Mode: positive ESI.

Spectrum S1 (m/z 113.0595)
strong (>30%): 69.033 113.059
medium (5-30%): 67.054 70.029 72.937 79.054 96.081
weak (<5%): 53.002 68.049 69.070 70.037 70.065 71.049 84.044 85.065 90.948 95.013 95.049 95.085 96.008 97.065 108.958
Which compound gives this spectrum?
Ion formula C6H9O2+; adduct and structure open. Estimated probability 1.00. RT 181 s.
Peak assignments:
67.054 C5H7+ loss of CH2O2
69.033 C4H5O+ loss of C2H4O
69.070 C5H9+ loss of CO2
71.049 C4H7O+ loss of C2H2O
95.049 C6H7O+ loss of H2O
113.059 precursor
Chance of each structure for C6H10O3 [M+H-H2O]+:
(Hydroxyethyl)methacrylate, C=C(C)C(=O)OCCO 0.14
none of these 0.86

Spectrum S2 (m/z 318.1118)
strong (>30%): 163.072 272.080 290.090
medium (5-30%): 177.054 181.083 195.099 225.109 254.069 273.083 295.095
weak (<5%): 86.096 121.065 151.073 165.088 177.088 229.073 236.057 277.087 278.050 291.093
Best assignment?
Unassigned. RT 182 s.

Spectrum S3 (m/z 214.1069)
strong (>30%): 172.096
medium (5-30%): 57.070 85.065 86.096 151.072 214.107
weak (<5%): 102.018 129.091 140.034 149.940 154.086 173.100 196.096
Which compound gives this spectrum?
Ion formula C10H16NO4+; adduct and structure open. Estimated probability 1.00. RT 185 s.
Peak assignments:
57.070 C4H9+
85.065 C5H9O+
86.096 C5H12N+
172.096 C8H14NO3+ loss of C2H2O
196.096 C10H14NO3+ loss of H2O
214.107 precursor

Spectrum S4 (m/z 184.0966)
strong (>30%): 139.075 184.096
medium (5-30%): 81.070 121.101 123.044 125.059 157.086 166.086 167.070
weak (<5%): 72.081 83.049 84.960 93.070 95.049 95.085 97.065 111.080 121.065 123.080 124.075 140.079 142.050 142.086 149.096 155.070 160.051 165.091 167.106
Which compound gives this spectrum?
Ion formula C9H14NO3+; adduct and structure open. Estimated probability 1.00. RT 187 s.
Peak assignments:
72.081 C4H10N+
81.070 C6H9+
83.049 C5H7O+
93.070 C7H9+ loss of C2H5NO3
95.049 C6H7O+ loss of C3H7NO2
95.085 C7H11+ loss of C2H3NO3
97.065 C6H9O+ loss of C3H5NO2
111.080 C7H11O+ loss of C2H3NO2
121.065 C8H9O+ loss of CH5NO2
123.044 C7H7O2+ loss of C2H7NO
123.080 C8H11O+ loss of CH3NO2
124.075 C7H10NO+ loss of C2H4O2
125.059 C7H9O2+ loss of C2H5NO
139.075 C8H11O2+ loss of CH3NO
142.050 C6H8NO3+ loss of C3H6
142.086 C7H12NO2+ loss of C2H2O
155.070 C8H11O3+ loss of CH3N
157.086 C8H13O3+ loss of HCN
166.086 C9H12NO2+ loss of H2O
167.070 C9H11O3+ loss of NH3
184.096 precursor

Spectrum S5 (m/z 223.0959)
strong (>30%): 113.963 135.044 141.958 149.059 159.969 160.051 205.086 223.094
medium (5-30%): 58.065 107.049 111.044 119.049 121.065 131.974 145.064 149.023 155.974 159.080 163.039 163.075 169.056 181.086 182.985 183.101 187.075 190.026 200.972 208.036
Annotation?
Ion C12H15O4+, likely [M+H]+ of C12H14O4; structure open. Estimated probability 0.94. RT 189 s.
Peak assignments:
107.049 C7H7O+
111.044 C6H7O2+
119.049 C8H7O+
121.065 C8H9O+
135.044 C8H7O2+ loss of C4H8O2
145.064 C10H9O+ loss of C2H6O3
149.023 C8H5O3+ loss of C4H10O
149.059 C9H9O2+ loss of C3H6O2
159.080 C11H11O+ loss of CH2O2 + H2O
160.051 C10H8O2+•
163.039 C9H7O3+ loss of C3H8O
163.075 C10H11O2+ loss of C2H4O2
181.086 C10H13O3+ loss of C2H2O
187.075 C12H11O2+ loss of 2 H2O
205.086 C12H13O3+ loss of H2O
223.094 precursor

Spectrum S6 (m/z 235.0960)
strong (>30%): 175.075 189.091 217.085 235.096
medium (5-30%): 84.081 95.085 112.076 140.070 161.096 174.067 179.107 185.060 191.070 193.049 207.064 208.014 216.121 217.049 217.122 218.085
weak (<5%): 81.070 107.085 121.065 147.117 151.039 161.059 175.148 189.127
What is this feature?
Ion C13H15O4+, likely [M+H]+ of C13H14O4; structure open. Estimated probability 0.81. RT 194 s.
Peak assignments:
81.070 C6H9+
95.085 C7H11+
107.085 C8H11+
121.065 C8H9O+
147.117 C11H15+ loss of C2O4
151.039 C8H7O3+ loss of C5H8O
161.059 C10H9O2+ loss of C3H6O2
161.096 C11H13O+ loss of C2H2O3
174.067 C11H10O2+•
175.075 C11H11O2+ loss of C2H4O2
179.107 C11H15O2+ loss of C2O2
185.060 C12H9O2+ loss of CH6O2
189.091 C12H13O2+ loss of CH2O2
191.070 C11H11O3+ loss of C2H4O
193.049 C10H9O4+ loss of C3H6
207.064 C11H11O4+ loss of C2H4
217.085 C13H13O3+ loss of H2O
235.096 precursor

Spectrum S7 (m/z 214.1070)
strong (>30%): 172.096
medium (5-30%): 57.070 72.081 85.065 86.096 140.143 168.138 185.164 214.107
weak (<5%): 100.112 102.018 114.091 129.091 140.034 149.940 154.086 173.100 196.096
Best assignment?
Ion formula C10H16NO4+; adduct and structure open. May be an in-source fragment. Estimated probability 1.00. RT 196 s.
Peak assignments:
57.070 C4H9+
72.081 C4H10N+
85.065 C5H9O+
86.096 C5H12N+
172.096 C8H14NO3+ loss of C2H2O
214.107 precursor

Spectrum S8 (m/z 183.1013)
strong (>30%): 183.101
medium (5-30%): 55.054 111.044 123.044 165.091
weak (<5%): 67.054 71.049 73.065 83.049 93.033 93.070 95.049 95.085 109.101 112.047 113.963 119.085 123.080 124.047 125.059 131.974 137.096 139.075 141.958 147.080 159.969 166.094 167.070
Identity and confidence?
Ion C10H15O3+, likely [M+H]+ of C10H14O3; structure open. Estimated probability 0.96. RT 198 s.
Peak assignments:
55.054 C4H7+
73.065 C4H9O+
83.049 C5H7O+
93.033 C6H5O+ loss of C4H10O2
93.070 C7H9+ loss of C3H6O3
95.049 C6H7O+ loss of C4H8O2
95.085 C7H11+ loss of C3H4O3
109.101 C8H13+ loss of C2H2O3
111.044 C6H7O2+ loss of C4H8O
119.085 C9H11+ loss of CH2O2 + H2O
123.044 C7H7O2+ loss of C3H8O
123.080 C8H11O+ loss of C2H4O2
125.059 C7H9O2+ loss of C3H6O
137.096 C9H13O+ loss of CH2O2
139.075 C8H11O2+ loss of C2H4O
147.080 C10H11O+ loss of 2 H2O
165.091 C10H13O2+ loss of H2O
167.070 C9H11O3+ loss of CH4
183.101 precursor

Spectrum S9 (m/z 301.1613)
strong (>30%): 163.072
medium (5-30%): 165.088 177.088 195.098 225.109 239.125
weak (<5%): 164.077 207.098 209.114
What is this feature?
Ion C11H21N6O4+, likely [M+H]+ of C11H20N6O4; structure open. Estimated probability 0.94. RT 198 s.
Peak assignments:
163.072 C6H7N6+
165.088 C6H9N6+
195.098 C7H11N6O+
225.109 C8H13N6O2+ loss of C3H8O2
239.125 C9H15N6O2+ loss of C2H6O2
Chance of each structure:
COCNc1nc(N(CO)COC)nc(N(CO)COC)n1 as [M+H-H2O]+ 0.18
COCNc1nc(NC(C)=O)nc(N(COC)COC)n1 as [M+H]+ 0.07
COCN(CO)c1nc(NCO)nc(N(COC)COC)n1 as [M+H-H2O]+ 0.06
COCNc1nc(N(C)COC)nc(N(C=O)COC)n1 as [M+H]+ 0.04
none of these 0.65

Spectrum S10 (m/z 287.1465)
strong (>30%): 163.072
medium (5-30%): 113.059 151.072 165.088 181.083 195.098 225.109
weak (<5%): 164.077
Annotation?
Not annotated. RT 199 s.

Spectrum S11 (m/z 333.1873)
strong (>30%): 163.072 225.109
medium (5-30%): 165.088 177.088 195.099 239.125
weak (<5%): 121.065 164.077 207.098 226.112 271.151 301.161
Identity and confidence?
Ion C12H25N6O5+, likely [M+H]+ of C12H24N6O5; structure open. Estimated probability 0.98. RT 200 s.
Peak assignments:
163.072 C6H7N6+
165.088 C6H9N6+
177.088 C7H9N6+
239.125 C9H15N6O2+ loss of C3H10O3
Chance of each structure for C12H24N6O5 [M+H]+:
COCN(COC)c1nc(NCO)nc(N(COC)COC)n1 0.47
COCNc1nc(N(CO)COC)nc(N(COC)COC)n1 0.30
none of these 0.23

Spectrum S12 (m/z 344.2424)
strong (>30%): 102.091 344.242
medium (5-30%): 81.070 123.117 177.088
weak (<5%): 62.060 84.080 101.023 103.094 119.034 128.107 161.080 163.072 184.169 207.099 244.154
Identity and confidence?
Ion C18H34NO5+, likely [M+H]+ of C18H33NO5; structure open. Class: Fatty Acyls. Estimated probability 0.97. RT 204 s.
Peak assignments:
62.060 C2H8NO+
81.070 C6H9+
101.023 C4H5O3+
102.091 C5H12NO+
123.117 C9H15+
344.242 precursor
Chance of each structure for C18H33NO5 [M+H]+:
CCCOC(=O)CCC(=O)OC1CC(C)(C)N(CCO)C(C)(C)C1 (in silico) 0.07
CC(C)OC(=O)CCC(=O)OC1CC(C)(C)N(CCO)C(C)(C)C1 (in silico) 0.04
none of these 0.89

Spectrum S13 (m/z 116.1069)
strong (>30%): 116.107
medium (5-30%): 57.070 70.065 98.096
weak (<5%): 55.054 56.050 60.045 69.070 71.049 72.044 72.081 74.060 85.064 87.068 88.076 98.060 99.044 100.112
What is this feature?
Ion formula C6H14NO+; adduct and structure open. Estimated probability 1.00. RT 206 s.
Peak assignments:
57.070 C4H9+ loss of C2H5NO
60.045 C2H6NO+ loss of C4H8
69.070 C5H9+ loss of CH5NO
70.065 C4H8N+ loss of C2H6O
71.049 C4H7O+ loss of C2H7N
72.044 C3H6NO+ loss of C3H8
72.081 C4H10N+ loss of C2H4O
88.076 C4H10NO+ loss of C2H4
98.096 C6H12N+ loss of H2O
116.107 precursor

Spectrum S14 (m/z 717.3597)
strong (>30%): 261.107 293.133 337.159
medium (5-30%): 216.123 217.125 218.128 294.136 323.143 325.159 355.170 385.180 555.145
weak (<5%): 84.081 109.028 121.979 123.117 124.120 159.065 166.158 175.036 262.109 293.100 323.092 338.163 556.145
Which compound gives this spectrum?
Not annotated. RT 206 s.

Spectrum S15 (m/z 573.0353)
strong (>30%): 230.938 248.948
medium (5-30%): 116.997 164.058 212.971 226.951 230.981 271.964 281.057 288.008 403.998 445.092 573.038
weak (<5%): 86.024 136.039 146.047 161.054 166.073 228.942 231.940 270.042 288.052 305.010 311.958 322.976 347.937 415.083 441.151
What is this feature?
No annotation. RT 214 s.

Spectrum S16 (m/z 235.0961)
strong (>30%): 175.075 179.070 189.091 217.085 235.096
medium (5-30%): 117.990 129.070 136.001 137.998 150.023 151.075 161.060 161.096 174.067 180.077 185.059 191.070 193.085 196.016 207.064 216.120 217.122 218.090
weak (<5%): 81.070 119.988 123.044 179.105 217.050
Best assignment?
Ion formula C13H15O4+; adduct and structure open. Estimated probability 1.00. RT 215 s.
Peak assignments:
81.070 C6H9+
123.044 C7H7O2+
129.070 C10H9+
151.075 C9H11O2+ loss of C4H4O2
161.060 C10H9O2+ loss of C3H6O2
161.096 C11H13O+ loss of C2H2O3
175.075 C11H11O2+ loss of C2H4O2
179.070 C10H11O3+ loss of C3H4O
185.059 C12H9O2+ loss of CH6O2
189.091 C12H13O2+ loss of CH2O2
191.070 C11H11O3+ loss of C2H4O
193.085 C11H13O3+ loss of C2H2O
217.085 C13H13O3+ loss of H2O
235.096 precursor

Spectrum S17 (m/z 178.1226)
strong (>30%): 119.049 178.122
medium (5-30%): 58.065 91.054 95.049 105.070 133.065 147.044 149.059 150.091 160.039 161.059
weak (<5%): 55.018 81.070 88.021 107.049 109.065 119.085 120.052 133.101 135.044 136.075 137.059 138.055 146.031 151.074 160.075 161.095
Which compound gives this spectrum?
Ion formula C11H16NO+; adduct and structure open. Estimated probability 0.96. RT 217 s.
Peak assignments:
55.018 C3H3O+
58.065 C3H8N+
81.070 C6H9+ loss of C5H7NO
91.054 C7H7+ loss of C4H9NO
95.049 C6H7O+ loss of C5H9N
105.070 C8H9+ loss of C3H7NO
109.065 C7H9O+ loss of C4H7N
119.049 C8H7O+ loss of C3H9N
119.085 C9H11+ loss of C2H5NO
133.065 C9H9O+ loss of C2H7N
133.101 C10H13+ loss of CH3NO
136.075 C8H10NO+ loss of C3H6
150.091 C9H12NO+ loss of C2H4
161.095 C11H13O+ loss of NH3
178.122 precursor
Chance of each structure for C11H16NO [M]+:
(2-formylphenyl)methyl-trimethylazanium, C[N+](C)(C)Cc1ccccc1C=O 0.25
trimethyl(phenacyl)azanium, C[N+](C)(C)CC(=O)c1ccccc1 0.04
(3-formylphenyl)methyl-trimethylazanium, C[N+](C)(C)Cc1cccc(C=O)c1 0.03
none of these 0.68

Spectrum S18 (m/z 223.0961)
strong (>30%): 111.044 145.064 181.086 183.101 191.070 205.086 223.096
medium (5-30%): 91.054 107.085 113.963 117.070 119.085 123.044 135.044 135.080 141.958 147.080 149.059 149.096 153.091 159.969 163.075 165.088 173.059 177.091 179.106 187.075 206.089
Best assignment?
Ion formula C12H15O4+; adduct and structure open. Estimated probability 1.00. RT 218 s.
Peak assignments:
91.054 C7H7+
107.085 C8H11+
111.044 C6H7O2+
117.070 C9H9+
119.085 C9H11+
123.044 C7H7O2+
135.044 C8H7O2+ loss of C4H8O2
135.080 C9H11O+ loss of C3H4O3
145.064 C10H9O+ loss of C2H6O3
147.080 C10H11O+ loss of C2H4O3
149.059 C9H9O2+ loss of C3H6O2
149.096 C10H13O+ loss of C2H2O3
153.091 C9H13O2+ loss of C3H2O2
163.075 C10H11O2+ loss of C2H4O2
173.059 C11H9O2+ loss of CH6O2
177.091 C11H13O2+ loss of CH2O2
179.106 C11H15O2+ loss of CO2
181.086 C10H13O3+ loss of C2H2O
187.075 C12H11O2+ loss of 2 H2O
191.070 C11H11O3+ loss of CH4O
205.086 C12H13O3+ loss of H2O
223.096 precursor

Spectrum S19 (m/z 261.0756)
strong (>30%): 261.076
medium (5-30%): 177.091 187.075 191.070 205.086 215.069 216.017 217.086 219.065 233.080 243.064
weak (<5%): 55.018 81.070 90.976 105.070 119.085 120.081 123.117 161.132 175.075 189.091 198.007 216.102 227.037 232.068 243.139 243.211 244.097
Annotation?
Best formula C14H12O5 as [M+H]+; not identified further. RT 219 s.
Peak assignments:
55.018 C3H3O+
81.070 C6H9+
105.070 C8H9+
175.075 C11H11O2+ loss of C3H2O3
177.091 C11H13O2+ loss of C3O3
187.075 C12H11O2+ loss of C2H2O3
189.091 C12H13O2+ loss of C2O3
191.070 C11H11O3+ loss of C3H2O2
205.086 C12H13O3+ loss of C2O2
215.069 C13H11O3+ loss of CH2O2
217.086 C13H13O3+ loss of CO2
219.065 C12H11O4+ loss of C2H2O
233.080 C13H13O4+ loss of CO
243.064 C14H11O4+ loss of H2O
261.076 precursor

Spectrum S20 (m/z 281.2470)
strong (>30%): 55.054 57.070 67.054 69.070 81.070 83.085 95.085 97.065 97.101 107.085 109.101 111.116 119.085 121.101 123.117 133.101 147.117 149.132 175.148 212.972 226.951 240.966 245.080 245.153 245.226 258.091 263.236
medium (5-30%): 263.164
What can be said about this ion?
Ion formula C18H33O2+; adduct and structure open. Estimated probability 1.00. RT 219 s.
Peak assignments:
55.054 C4H7+
57.070 C4H9+
67.054 C5H7+
69.070 C5H9+
81.070 C6H9+
83.085 C6H11+
95.085 C7H11+
97.065 C6H9O+
97.101 C7H13+
107.085 C8H11+
109.101 C8H13+
111.116 C8H15+
119.085 C9H11+
121.101 C9H13+
123.117 C9H15+
133.101 C10H13+
147.117 C11H15+
149.132 C11H17+
245.226 C18H29+ loss of 2 H2O
263.236 C18H31O+ loss of H2O

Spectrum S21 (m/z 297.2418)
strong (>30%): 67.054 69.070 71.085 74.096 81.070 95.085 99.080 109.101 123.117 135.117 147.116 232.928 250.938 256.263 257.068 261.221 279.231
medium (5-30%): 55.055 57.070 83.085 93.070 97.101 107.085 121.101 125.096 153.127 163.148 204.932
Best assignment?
Ion formula C18H33O3+; adduct and structure open. Estimated probability 1.00. RT 220 s.
Peak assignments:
55.055 C4H7+
57.070 C4H9+
67.054 C5H7+
69.070 C5H9+
71.085 C5H11+
81.070 C6H9+
83.085 C6H11+
93.070 C7H9+
95.085 C7H11+
97.101 C7H13+
99.080 C6H11O+
107.085 C8H11+
109.101 C8H13+
121.101 C9H13+
123.117 C9H15+
125.096 C8H13O+
135.117 C10H15+
147.116 C11H15+
153.127 C10H17O+
163.148 C12H19+
261.221 C18H29O+ loss of 2 H2O
279.231 C18H31O2+ loss of H2O

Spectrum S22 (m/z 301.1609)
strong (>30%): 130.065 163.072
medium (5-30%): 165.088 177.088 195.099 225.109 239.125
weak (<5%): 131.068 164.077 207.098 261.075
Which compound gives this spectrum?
Ion C11H21N6O4+, likely [M+H]+ of C11H20N6O4; structure open. Estimated probability 0.93. RT 220 s.
Peak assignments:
163.072 C6H7N6+
165.088 C6H9N6+
195.099 C7H11N6O+
207.098 C8H11N6O+ loss of C3H10O3
225.109 C8H13N6O2+ loss of C3H8O2
239.125 C9H15N6O2+ loss of C2H6O2
Chance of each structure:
COCNc1nc(N(CO)COC)nc(N(CO)COC)n1 as [M+H-H2O]+ 0.18
COCNc1nc(NC(C)=O)nc(N(COC)COC)n1 as [M+H]+ 0.07
COCN(CO)c1nc(NCO)nc(N(COC)COC)n1 as [M+H-H2O]+ 0.06
COCNc1nc(N(C)COC)nc(N(C=O)COC)n1 as [M+H]+ 0.04
none of these 0.65

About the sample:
Instrument: Q Exactive
Study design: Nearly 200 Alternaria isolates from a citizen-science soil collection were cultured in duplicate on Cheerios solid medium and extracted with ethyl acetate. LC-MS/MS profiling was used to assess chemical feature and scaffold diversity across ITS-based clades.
Sample metadata: extract: ethyl acetate; time: 3 weeks; material: fungal culture extract; method: C18 reverse phase, positive ESI, Q Exactive; run type: medium control
Project: Chemical and Genetic Fungal Diversity
Accession: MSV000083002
